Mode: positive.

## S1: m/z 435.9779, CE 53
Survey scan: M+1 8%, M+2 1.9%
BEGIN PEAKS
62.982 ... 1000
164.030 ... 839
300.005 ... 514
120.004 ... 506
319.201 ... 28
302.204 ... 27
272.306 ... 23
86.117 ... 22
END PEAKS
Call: No annotation. Eluted at 11.3 min.

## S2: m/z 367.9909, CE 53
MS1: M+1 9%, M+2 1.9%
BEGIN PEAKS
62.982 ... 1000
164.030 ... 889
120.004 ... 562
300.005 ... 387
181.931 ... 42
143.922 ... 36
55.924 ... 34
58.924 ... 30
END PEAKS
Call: No confident match or formula. Eluted at 11.3 min.

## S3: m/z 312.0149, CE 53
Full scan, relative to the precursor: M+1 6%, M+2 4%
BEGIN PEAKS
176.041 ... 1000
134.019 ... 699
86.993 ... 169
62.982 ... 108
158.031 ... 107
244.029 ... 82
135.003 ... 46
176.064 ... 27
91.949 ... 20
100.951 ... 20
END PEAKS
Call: No confident match or formula. Eluted at 11.4 min.

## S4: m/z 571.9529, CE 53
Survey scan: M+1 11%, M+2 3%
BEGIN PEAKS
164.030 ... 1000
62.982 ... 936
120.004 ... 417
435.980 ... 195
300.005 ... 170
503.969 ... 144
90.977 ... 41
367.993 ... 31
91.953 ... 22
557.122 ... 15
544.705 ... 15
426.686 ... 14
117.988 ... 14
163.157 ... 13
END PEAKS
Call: Not annotated. Eluted at 11.3 min.

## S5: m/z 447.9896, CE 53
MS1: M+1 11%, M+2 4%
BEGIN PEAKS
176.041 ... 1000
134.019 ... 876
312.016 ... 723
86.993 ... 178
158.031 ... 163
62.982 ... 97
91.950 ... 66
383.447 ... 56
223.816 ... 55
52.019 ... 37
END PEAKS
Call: No confident match or formula. Eluted at 11.4 min.

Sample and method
Organism: Rattus norvegicus
MS platform: Thermo Q Exactive Orbitrap
Study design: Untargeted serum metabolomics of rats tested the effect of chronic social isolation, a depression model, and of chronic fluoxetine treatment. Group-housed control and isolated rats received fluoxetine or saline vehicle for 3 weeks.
Time: 3 weeks treatment
Dose: 15 mg/kg/day
Treatment: fluoxetine
Health: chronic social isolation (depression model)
Material: serum
Study: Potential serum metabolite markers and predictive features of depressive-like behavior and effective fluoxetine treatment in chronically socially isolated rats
